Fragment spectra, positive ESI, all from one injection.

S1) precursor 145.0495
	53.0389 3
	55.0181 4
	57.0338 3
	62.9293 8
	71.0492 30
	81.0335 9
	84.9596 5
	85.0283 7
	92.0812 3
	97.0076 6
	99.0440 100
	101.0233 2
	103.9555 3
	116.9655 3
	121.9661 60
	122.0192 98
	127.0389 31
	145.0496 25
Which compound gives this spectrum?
Composition C6H9O4+; not identified further. (p = 0.99). It comes off at 8.4 min.
Peak assignments: 145.0496: C6H9O4+ precursor; 127.0389: C6H7O3+ loss of H2O; 99.0440: C5H7O2+ loss of CH2O2; 85.0283: C4H5O2+ loss of C2H4O2; 81.0335: C5H5O+ loss of CH2O2 + H2O; 71.0492: C4H7O+ loss of C2H2O3

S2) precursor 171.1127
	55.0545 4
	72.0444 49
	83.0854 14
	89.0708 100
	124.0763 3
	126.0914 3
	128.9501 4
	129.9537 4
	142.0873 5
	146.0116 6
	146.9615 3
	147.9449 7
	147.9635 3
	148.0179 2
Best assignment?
Composition C8H15N2O2+; not identified further. (p = 1.00). It comes off at 8.4 min.
Peak assignments: 89.0708: C3H9N2O+ loss of C5H6O; 83.0854: C6H11+ loss of C2H4N2O2; 72.0444: C3H6NO+ loss of C5H9NO; 55.0545: C4H7+

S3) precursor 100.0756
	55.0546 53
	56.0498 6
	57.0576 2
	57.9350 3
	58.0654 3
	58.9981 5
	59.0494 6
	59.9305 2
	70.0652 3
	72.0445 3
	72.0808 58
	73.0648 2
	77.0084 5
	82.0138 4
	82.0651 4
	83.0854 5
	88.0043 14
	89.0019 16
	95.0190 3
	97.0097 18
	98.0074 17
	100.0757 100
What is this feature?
Composition C5H10NO+; not identified further. (p = 1.00). It comes off at 8.4 min.
Peak assignments: 100.0757: C5H10NO+ precursor; 82.0651: C5H8N+ loss of H2O; 73.0648: C4H9O+ loss of HCN; 72.0808: C4H10N+ loss of CO; 72.0445: C3H6NO+ loss of C2H4; 70.0652: C4H8N+ loss of CH2O; 59.0494: C3H7O+ loss of C2H3N; 58.0654: C3H8N+ loss of C2H2O; 56.0498: C3H6N+ loss of C2H4O; 55.0546: C4H7+ loss of CH3NO

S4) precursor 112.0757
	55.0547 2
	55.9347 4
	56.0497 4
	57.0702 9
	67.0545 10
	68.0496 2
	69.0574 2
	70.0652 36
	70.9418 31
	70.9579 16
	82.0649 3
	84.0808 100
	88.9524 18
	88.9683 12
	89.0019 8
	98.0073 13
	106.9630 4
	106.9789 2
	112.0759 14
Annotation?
Composition C6H10NO+; not identified further. (p = 1.00). It comes off at 8.5 min.
Structure candidates for C6H11NO2 [M+H-H2O]+, most likely first: Pipecolic acid, O=C(O)C1CCCCN1 0.13; 4-iminohexanoic acid, CCC(=N)CCC(=O)O 0.04; something else 0.83
Peak assignments: 112.0759: C6H10NO+ precursor; 84.0808: C5H10N+ loss of CO; 70.0652: C4H8N+ loss of C2H2O; 67.0545: C5H7+ loss of CH3NO; 57.0702: C4H9+ loss of C2HNO

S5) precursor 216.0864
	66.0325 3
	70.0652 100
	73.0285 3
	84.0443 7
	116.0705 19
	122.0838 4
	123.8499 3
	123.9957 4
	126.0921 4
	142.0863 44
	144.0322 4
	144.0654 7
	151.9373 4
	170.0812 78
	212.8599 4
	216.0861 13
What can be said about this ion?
C9H14NO5+; most likely C9H13NO5 as [M+H]+. No structure assigned. Likely class: Carboxylic acids and derivatives. (p = 0.98). It comes off at 8.5 min.
Structure candidates for C9H13NO5 [M+H]+, most likely first: Succinyl-L-proline, O=C(O)CCC(=O)N1CCCC1C(=O)O 0.27; 1-(2-carboxypropanoyl)pyrrolidine-2-carboxylic acid, CC(C(=O)O)C(=O)N1CCCC1C(=O)O (in silico) 0.05; CC(O)C(=O)C(=O)N1CCCC1C(=O)O (in silico) 0.05; something else 0.63
Peak assignments: 216.0861: C9H14NO5+ precursor; 170.0812: C8H12NO3+ loss of CH2O2; 144.0654: C6H10NO3+ loss of C3H4O2; 142.0863: C7H12NO2+ loss of C2H2O3; 116.0705: C5H10NO2+; 84.0443: C4H6NO+; 70.0652: C4H8N+

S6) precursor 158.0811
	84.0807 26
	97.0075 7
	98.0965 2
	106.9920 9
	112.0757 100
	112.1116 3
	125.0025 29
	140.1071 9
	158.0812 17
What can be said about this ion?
Composition C7H12NO3+; not identified further. Likely class: Carboxylic acids and derivatives. (p = 1.00). It comes off at 8.6 min.
Structure candidates, most likely first: 2-aminoheptanedioic acid, NC(CCCCC(=O)O)C(=O)O as [M+H-H2O]+ 0.19; 5-methyl-6-oxopiperidine-2-carboxylic acid, CC1CCC(C(=O)O)NC1=O as [M+H]+ 0.05; something else 0.76
Peak assignments: 158.0812: C7H12NO3+ precursor; 112.0757: C6H10NO+ loss of CH2O2; 84.0807: C5H10N+ loss of C2H2O3

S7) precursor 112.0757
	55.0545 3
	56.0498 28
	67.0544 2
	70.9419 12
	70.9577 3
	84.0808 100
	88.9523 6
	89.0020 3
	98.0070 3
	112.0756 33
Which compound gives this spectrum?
Composition C6H10NO+; not identified further. (p = 1.00). It comes off at 8.7 min.
Structure candidates for C6H11NO2 [M+H-H2O]+, most likely first: Pipecolic acid, O=C(O)C1CCCCN1 0.06; 4-iminohexanoic acid, CCC(=N)CCC(=O)O 0.04; something else 0.90
Peak assignments: 112.0756: C6H10NO+ precursor; 84.0808: C5H10N+ loss of CO; 56.0498: C3H6N+ loss of C3H4O

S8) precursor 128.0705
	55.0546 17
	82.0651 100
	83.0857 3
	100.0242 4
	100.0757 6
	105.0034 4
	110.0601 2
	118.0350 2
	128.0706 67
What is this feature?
Composition C6H10NO2+; not identified further. Likely class: Carboxylic acids and derivatives. Possibly formed in the source. (p = 1.00). It comes off at 8.7 min.
Peak assignments: 128.0706: C6H10NO2+ precursor; 100.0757: C5H10NO+ loss of CO; 82.0651: C5H8N+ loss of CH2O2; 55.0546: C4H7+ loss of C2H3NO2

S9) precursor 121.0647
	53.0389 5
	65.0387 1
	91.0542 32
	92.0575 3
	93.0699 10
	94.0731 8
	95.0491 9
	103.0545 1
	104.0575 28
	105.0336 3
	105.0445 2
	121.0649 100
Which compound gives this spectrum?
Composition C8H9O+; not identified further. Likely class: Benzene and substituted derivatives. (p = 1.00). It comes off at 8.7 min.
Peak assignments: 121.0649: C8H9O+ precursor; 105.0336: C7H5O+ loss of CH4; 103.0545: C8H7+ loss of H2O; 95.0491: C6H7O+ loss of C2H2; 93.0699: C7H9+ loss of CO; 91.0542: C7H7+ loss of CH2O; 53.0389: C4H5+ loss of C4H4O

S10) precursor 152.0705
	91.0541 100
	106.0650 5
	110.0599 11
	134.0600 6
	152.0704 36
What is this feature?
Composition C8H10NO2+; not identified further. (p = 1.00). It comes off at 9.1 min.
Peak assignments: 152.0704: C8H10NO2+ precursor; 134.0600: C8H8NO+ loss of H2O; 110.0599: C6H8NO+ loss of C2H2O; 106.0650: C7H8N+ loss of CH2O2; 91.0541: C7H7+ loss of CH3NO2

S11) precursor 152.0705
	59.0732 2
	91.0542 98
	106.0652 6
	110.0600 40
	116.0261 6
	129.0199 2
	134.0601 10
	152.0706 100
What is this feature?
C8H10NO2+; most likely C8H9NO2 as [M+H]+. No structure assigned. (p = 0.82). It comes off at 9.2 min.
Structure candidates for C8H9NO2 [M+H]+, most likely first: N-hydroxy-2-phenylacetamide, O=C(Cc1ccccc1)NO 0.12; Benzyl carbamate, NC(=O)OCc1ccccc1 0.03; something else 0.85
Peak assignments: 152.0706: C8H10NO2+ precursor; 134.0601: C8H8NO+ loss of H2O; 110.0600: C6H8NO+ loss of C2H2O; 106.0652: C7H8N+ loss of CH2O2; 91.0542: C7H7+ loss of CH3NO2

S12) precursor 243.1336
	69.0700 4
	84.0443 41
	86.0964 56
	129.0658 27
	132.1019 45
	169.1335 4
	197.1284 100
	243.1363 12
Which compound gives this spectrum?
C11H19N2O4+; most likely C11H18N2O4 as [M+H]+. No structure assigned. Likely class: Carboxylic acids and derivatives. (p = 0.84). It comes off at 9.2 min.
Structure candidates for C11H18N2O4 [M+H]+, most likely first: 3-(5-butan-2-yl-3,6-dioxopiperazin-2-yl)propanoic acid, CCC(C)C1NC(=O)C(CCC(=O)O)NC1=O 0.06; PyroglutamylIsoleucine, CCC(C)C(NC(=O)C1CCC(=O)N1)C(=O)O 0.06; Pyroglutamylleucine, CC(C)CC(NC(=O)C1CCC(=O)N1)C(=O)O 0.05; something else 0.83
Peak assignments: 243.1363: C11H19N2O4+ precursor; 197.1284: C10H17N2O2+ loss of CH2O2; 169.1335: C9H17N2O+ loss of C2H2O3; 132.1019: C6H14NO2+; 129.0658: C5H9N2O2+; 86.0964: C5H12N+; 84.0443: C4H6NO+

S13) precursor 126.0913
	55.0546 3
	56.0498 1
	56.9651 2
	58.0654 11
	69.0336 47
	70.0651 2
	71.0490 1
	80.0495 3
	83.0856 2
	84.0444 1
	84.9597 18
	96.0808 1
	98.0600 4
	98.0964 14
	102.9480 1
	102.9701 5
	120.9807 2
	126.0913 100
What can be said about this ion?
Composition C7H12NO+; not identified further. (p = 1.00). It comes off at 9.2 min.
Peak assignments: 126.0913: C7H12NO+ precursor; 98.0964: C6H12N+ loss of CO; 98.0600: C5H8NO+ loss of C2H4; 80.0495: C5H6N+ loss of C2H6O; 69.0336: C4H5O+ loss of C3H7N; 58.0654: C3H8N+ loss of C4H4O; 55.0546: C4H7+ loss of C3H5NO

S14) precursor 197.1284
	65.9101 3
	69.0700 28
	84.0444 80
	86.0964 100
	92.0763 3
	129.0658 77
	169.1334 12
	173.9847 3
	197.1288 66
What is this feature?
Composition C10H17N2O2+; not identified further. Likely class: Carboxylic acids and derivatives. (p = 1.00). It comes off at 9.3 min.
Structure candidates, most likely first: Fasoracetam, O=C1CCC(C(=O)N2CCCCC2)N1 as [M+H]+ 0.30; 4-amino-5-(cyclopentylamino)-5-oxopentanoic acid, NC(CCC(=O)O)C(=O)NC1CCCC1 as [M+H-H2O]+ 0.03; something else 0.67
Peak assignments: 197.1288: C10H17N2O2+ precursor; 169.1334: C9H17N2O+ loss of CO; 129.0658: C5H9N2O2+ loss of C5H8; 86.0964: C5H12N+; 84.0444: C4H6NO+; 69.0700: C5H9+

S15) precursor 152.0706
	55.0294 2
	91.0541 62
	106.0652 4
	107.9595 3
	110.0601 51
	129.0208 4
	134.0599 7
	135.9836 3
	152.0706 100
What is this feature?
Composition C8H10NO2+; not identified further. (p = 1.00). It comes off at 9.3 min.
Peak assignments: 152.0706: C8H10NO2+ precursor; 134.0599: C8H8NO+ loss of H2O; 110.0601: C6H8NO+ loss of C2H2O; 106.0652: C7H8N+ loss of CH2O2; 91.0541: C7H7+ loss of CH3NO2

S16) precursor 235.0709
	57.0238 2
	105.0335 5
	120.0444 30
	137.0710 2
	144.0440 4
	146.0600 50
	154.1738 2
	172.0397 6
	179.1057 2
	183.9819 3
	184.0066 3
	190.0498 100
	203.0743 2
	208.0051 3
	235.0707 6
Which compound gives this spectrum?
Composition C11H11N2O4+; not identified further. (p = 1.00). It comes off at 9.4 min.
Structure candidates, most likely first: 2-[(2-aminobenzoyl)amino]butanedioic acid, Nc1ccccc1C(=O)NC(CC(=O)O)C(=O)O as [M+H-H2O]+ 0.14; O=C(O)CC1NC(=O)c2ccccc2NC1=O as [M+H]+ 0.03; something else 0.83
Peak assignments: 235.0707: C11H11N2O4+ precursor; 190.0498: C10H8NO3+ loss of CH3NO; 172.0397: C10H6NO2+ loss of CH5NO2; 146.0600: C9H8NO+ loss of C2H3NO3; 120.0444: C7H6NO+; 105.0335: C7H5O+

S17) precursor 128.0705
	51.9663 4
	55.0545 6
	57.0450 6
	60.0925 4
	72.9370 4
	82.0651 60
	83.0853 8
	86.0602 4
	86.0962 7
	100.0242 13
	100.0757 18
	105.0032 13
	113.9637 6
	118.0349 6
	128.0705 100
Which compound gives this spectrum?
Composition C6H10NO2+; not identified further. Likely class: Carboxylic acids and derivatives. (p = 0.99). It comes off at 9.4 min.
Peak assignments: 128.0705: C6H10NO2+ precursor; 100.0757: C5H10NO+ loss of CO; 86.0602: C4H8NO+ loss of C2H2O; 82.0651: C5H8N+ loss of CH2O2; 55.0545: C4H7+ loss of C2H3NO2

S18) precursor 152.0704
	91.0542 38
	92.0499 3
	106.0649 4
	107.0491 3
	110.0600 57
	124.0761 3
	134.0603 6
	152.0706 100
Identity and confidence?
Composition C8H10NO2+; not identified further. (p = 1.00). It comes off at 9.4 min.
Peak assignments: 152.0706: C8H10NO2+ precursor; 134.0603: C8H8NO+ loss of H2O; 124.0761: C7H10NO+ loss of CO; 110.0600: C6H8NO+ loss of C2H2O; 107.0491: C7H7O+ loss of CH3NO; 106.0649: C7H8N+ loss of CH2O2; 92.0499: C6H6N+ loss of C2H4O2; 91.0542: C7H7+ loss of CH3NO2

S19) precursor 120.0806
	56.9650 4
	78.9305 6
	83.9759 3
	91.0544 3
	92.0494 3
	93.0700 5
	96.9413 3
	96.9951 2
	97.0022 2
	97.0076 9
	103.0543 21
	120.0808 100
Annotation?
Composition C8H10N+; not identified further. (p = 1.00). It comes off at 9.5 min.
Peak assignments: 120.0808: C8H10N+ precursor; 103.0543: C8H7+ loss of NH3; 93.0700: C7H9+ loss of HCN; 92.0494: C6H6N+ loss of C2H4; 91.0544: C7H7+ loss of CH3N

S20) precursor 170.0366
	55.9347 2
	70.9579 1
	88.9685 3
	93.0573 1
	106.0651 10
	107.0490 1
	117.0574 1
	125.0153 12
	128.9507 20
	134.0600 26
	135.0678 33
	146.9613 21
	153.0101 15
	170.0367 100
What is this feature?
Composition C8H9ClNO+; not identified further. Possibly formed in the source. (p = 1.00). It comes off at 9.5 min.
Peak assignments: 170.0367: C8H9ClNO+ precursor; 153.0101: C8H6ClO+ loss of NH3; 135.0678: C8H9NO+•; 134.0600: C8H8NO+ loss of HCl; 125.0153: C7H6Cl+ loss of CH3NO; 106.0651: C7H8N+ loss of CHClO

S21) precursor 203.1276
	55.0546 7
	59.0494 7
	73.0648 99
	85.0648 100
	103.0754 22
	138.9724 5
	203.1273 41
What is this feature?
Composition C10H19O4+; not identified further. (p = 1.00). It comes off at 9.5 min.
Structure candidates for C10H18O4 [M+H]+, most likely first: 1,4-Butanediol diglycidyl ether, C(CCOCC1CO1)COCC1CO1 0.18; something else 0.82
Peak assignments: 203.1273: C10H19O4+ precursor; 103.0754: C5H11O2+; 85.0648: C5H9O+; 73.0648: C4H9O+; 59.0494: C3H7O+; 55.0546: C4H7+

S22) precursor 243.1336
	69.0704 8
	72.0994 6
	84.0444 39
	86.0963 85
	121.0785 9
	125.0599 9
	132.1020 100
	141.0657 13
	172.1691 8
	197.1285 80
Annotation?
C11H19N2O4+; most likely C11H18N2O4 as [M+H]+. No structure assigned. Likely class: Carboxylic acids and derivatives. (p = 0.80). It comes off at 9.6 min.
Structure candidates for C11H18N2O4 [M+H]+, most likely first: 3-(5-butan-2-yl-3,6-dioxopiperazin-2-yl)propanoic acid, CCC(C)C1NC(=O)C(CCC(=O)O)NC1=O 0.05; PyroglutamylIsoleucine, CCC(C)C(NC(=O)C1CCC(=O)N1)C(=O)O 0.05; Pyroglutamylleucine, CC(C)CC(NC(=O)C1CCC(=O)N1)C(=O)O 0.05; something else 0.85
Peak assignments: 197.1285: C10H17N2O2+ loss of CH2O2; 141.0657: C6H9N2O2+; 132.1020: C6H14NO2+; 125.0599: C7H9O2+; 86.0963: C5H12N+; 84.0444: C4H6NO+; 69.0704: C5H9+

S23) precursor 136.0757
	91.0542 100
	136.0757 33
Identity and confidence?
Composition C8H10NO+; not identified further. Likely class: Benzene and substituted derivatives. (p = 1.00). It comes off at 9.6 min.
Peak assignments: 136.0757: C8H10NO+ precursor; 91.0542: C7H7+ loss of CH3NO

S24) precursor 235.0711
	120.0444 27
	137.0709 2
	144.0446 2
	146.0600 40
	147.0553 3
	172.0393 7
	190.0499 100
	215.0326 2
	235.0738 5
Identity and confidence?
Composition C11H11N2O4+; not identified further. (p = 1.00). It comes off at 9.7 min.
Structure candidates, most likely first: 2-[(2-aminobenzoyl)amino]butanedioic acid, Nc1ccccc1C(=O)NC(CC(=O)O)C(=O)O as [M+H-H2O]+ 0.14; O=C(O)CC1NC(=O)c2ccccc2NC1=O as [M+H]+ 0.03; something else 0.83
Peak assignments: 235.0738: C11H11N2O4+ precursor; 190.0499: C10H8NO3+ loss of CH3NO; 172.0393: C10H6NO2+ loss of CH5NO2; 146.0600: C9H8NO+ loss of C2H3NO3; 120.0444: C7H6NO+

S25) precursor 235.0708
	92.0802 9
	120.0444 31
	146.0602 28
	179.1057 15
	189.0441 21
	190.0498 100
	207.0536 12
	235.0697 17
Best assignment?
Composition C11H11N2O4+; not identified further. (p = 1.00). It comes off at 9.8 min.
Structure candidates, most likely first: 2-[(2-aminobenzoyl)amino]butanedioic acid, Nc1ccccc1C(=O)NC(CC(=O)O)C(=O)O as [M+H-H2O]+ 0.14; O=C(O)CC1NC(=O)c2ccccc2NC1=O as [M+H]+ 0.03; something else 0.83
Peak assignments: 235.0697: C11H11N2O4+ precursor; 190.0498: C10H8NO3+ loss of CH3NO; 146.0602: C9H8NO+ loss of C2H3NO3; 120.0444: C7H6NO+

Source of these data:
Organism: Homo sapiens
Material: serum
Method: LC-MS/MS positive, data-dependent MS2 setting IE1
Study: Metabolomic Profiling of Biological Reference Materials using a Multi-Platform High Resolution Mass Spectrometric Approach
